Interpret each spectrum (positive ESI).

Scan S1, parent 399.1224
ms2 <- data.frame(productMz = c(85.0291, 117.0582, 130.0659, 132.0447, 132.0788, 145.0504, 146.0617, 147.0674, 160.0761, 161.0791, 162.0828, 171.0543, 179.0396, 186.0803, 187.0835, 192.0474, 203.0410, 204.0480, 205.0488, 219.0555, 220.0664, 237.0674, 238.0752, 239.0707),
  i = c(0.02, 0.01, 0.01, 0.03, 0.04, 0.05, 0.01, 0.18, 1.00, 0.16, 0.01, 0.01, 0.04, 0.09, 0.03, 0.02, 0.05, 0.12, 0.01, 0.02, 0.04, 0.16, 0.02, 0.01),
  annotation = c(NA, NA, NA, NA, NA, "C6H9O4+", NA, "C9H9NO+•", "C10H10NO+", NA, NA, NA, NA, NA, NA, NA, NA, "C11H10NOS+", NA, NA, NA, "C14H9N2O2+", NA, NA))
Call: Ion C17H23N2O7S+, likely [M+H]+ of C17H22N2O7S; structure open. Estimated probability 0.97. Elutes at 2.4 min.
Candidates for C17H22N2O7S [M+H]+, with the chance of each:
  COc1cccc2[nH]cc(CC(=NO)SC3OC(CO)C(O)C(O)C3O)c12, p=49%
  something else, p=51%

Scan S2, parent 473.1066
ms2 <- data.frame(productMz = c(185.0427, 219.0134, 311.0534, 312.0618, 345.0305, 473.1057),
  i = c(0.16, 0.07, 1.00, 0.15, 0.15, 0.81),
  annotation = c("C6H10NaO5+", "C7H7O8+", "C15H12NaO6+", "C15H13NaO6+•", NA, "C21H22NaO11+ precursor"))
Call: Ion C21H22NaO11+, likely [M+Na]+ of C21H22O11; structure open. Estimated probability 0.98. Elutes at 3.1 min.

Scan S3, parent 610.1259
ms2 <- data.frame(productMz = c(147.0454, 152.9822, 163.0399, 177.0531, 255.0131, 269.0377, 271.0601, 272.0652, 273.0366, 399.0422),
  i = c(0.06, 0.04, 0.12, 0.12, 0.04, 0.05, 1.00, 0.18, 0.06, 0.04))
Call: No confident match or formula. Elutes at 4.2 min.

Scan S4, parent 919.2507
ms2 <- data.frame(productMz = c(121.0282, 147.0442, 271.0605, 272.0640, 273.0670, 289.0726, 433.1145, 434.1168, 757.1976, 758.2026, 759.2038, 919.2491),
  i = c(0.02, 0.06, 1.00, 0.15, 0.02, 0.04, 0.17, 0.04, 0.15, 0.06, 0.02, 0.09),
  annotation = c(NA, "C9H7O2+", "C15H11O5+", NA, NA, NA, "C21H21O10+", NA, "C36H37O18+", NA, NA, "C42H47O23+ precursor"))
Call: Ion C42H47O23+, likely [M]+ of C42H47O23; structure open. Estimated probability 0.91. Elutes at 3.7 min.
Candidates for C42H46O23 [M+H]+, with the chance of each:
  O=C(C=Cc1ccc(O)c(O)c1)OCC1OC(Oc2cc3c(OC4OC(CO)C(O)C(O)C4O)cc(=O)cc-3oc2-c2ccc(O)cc2)C(OC2OC(CO)C(O)C(O)C2O)C(O)C1O, p=6%
  O=C(C=Cc1ccc(O)c(O)c1)OCC1OC(OC2C(Oc3cc4c(OC5OC(CO)C(O)C(O)C5O)cc(=O)cc-4oc3-c3ccc(O)cc3)OC(CO)C(O)C2O)C(O)C(O)C1O, p=4%
  something else, p=90%

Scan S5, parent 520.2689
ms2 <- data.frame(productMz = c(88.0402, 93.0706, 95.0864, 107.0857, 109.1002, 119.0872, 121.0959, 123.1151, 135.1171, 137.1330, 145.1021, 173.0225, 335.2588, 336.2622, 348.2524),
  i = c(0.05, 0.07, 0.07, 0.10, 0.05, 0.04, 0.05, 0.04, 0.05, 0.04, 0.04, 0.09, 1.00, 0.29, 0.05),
  annotation = c("C3H6NO2+", "C7H9+", "C7H11+", "C8H11+", NA, NA, NA, NA, "C10H15+", NA, NA, "C3H10O6P+", "C21H35O3+", NA, NA))
Call: Composition C24H43NO9P+; not identified further. Estimated probability 0.99. Elutes at 6.2 min.

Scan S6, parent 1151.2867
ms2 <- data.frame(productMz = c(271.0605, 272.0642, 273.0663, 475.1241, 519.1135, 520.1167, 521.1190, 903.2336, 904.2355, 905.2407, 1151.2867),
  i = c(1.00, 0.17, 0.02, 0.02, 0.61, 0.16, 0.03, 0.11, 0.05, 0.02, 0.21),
  annotation = c("C15H11O5+", NA, NA, NA, "C24H23O13+", NA, NA, "C45H43O20+", NA, NA, "C54H55O28+ precursor"))
Call: Ion C54H55O28+, likely [M]+ of C54H55O28; structure open. Estimated probability 0.94. Elutes at 4.2 min.
Candidates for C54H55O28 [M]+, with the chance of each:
  O=C(O)CC(=O)OCC1OC(Oc2cc(O)cc3[o+]c(-c4ccc(O)cc4)c(OC4OC(COC(=O)C=Cc5ccc(O)cc5)C(O)C(O)C4OC4OC(COC(=O)C=Cc5ccc(O)c(O)c5)C(O)C(O)C4O)cc23)C(O)C(O)C1O, p=43%
  something else, p=57%

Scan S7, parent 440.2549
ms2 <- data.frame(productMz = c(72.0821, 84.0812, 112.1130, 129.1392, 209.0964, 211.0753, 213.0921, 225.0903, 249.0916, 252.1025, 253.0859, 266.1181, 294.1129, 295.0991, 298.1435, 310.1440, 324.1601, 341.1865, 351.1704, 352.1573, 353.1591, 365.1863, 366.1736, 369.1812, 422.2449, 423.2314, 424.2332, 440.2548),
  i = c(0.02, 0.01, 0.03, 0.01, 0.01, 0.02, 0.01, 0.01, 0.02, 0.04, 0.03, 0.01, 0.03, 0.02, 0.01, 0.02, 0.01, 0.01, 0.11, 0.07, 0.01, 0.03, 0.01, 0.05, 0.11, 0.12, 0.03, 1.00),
  annotation = c(NA, "C5H10N+", "C7H14N+", "C7H17N2+", "C15H13O+", "C14H11O2+", "C14H13O2+", NA, "C17H13O2+", "C16H14NO2+", "C16H13O3+", "C17H16NO2+", "C18H16NO3+", "C18H15O4+", "C18H20NO3+", "C19H20NO3+", "C20H22NO3+", "C20H25N2O3+ (C5H9NO lost)", "C21H23N2O3+ (C4H11NO lost)", "C21H22NO4+ (C4H12N2 lost)", NA, "C22H25N2O3+ (C3H9NO lost)", NA, "C21H25N2O4+ (C4H9N lost)", "C25H32N3O3+ (H2O lost)", "C25H31N2O4+ (NH3 lost)", NA, "C25H34N3O4+ precursor"))
Call: Ion C25H34N3O4+, likely [M+H]+ of C25H33N3O4; structure open. Estimated probability 0.94. Elutes at 3.4 min.
Candidates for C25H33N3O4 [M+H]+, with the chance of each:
  O=C1CCC2(C=CC(=O)NCCCCNCCCNC(=O)C=Cc3ccc(O)c2c3)CC1, p=12%
  O=C1CCC23C=CC(=O)NCCCCNCCCNC(=O)CCc4ccc(c2c4)OC3C1 (in silico), p=11%
  O=C1C=Cc2ccc3c(c2)C2(C=CC(=O)NCCCNCCCCN1)CCC(O)CC2O3 (in silico), p=3%
  something else, p=74%

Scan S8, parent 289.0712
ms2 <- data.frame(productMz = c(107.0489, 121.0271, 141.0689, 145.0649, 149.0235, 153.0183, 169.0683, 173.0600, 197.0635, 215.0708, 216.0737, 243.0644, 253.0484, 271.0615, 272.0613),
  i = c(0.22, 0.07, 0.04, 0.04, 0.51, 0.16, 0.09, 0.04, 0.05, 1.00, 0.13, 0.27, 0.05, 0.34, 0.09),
  annotation = c("C7H7O+", NA, NA, NA, "C8H5O3+", "C7H5O4+", NA, NA, NA, "C13H11O3+ (C2H2O3 lost)", NA, NA, NA, "C15H11O5+ (H2O lost)", NA))
Call: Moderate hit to Dihydrokaempferol, O=C1c2c(O)cc(O)cc2OC(c2ccc(O)cc2)C1O; C15H12O6 as [M+H]+. The formula is firmer than the structure. The spectrum does not separate it from Maesopsin (O=C1c2c(O)cc(O)cc2OC1(O)Cc1ccc(O)cc1). Elutes at 3.1 min.

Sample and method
Source given for the study: food metagenome
Acquired on: maXis
Preparation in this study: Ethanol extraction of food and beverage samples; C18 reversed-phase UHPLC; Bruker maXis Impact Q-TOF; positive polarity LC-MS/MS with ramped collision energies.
Extract: ethanol
Material: food and beverage
Method: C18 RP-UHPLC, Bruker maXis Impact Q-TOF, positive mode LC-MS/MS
Title: Global Foodomics dataset 3500
MassIVE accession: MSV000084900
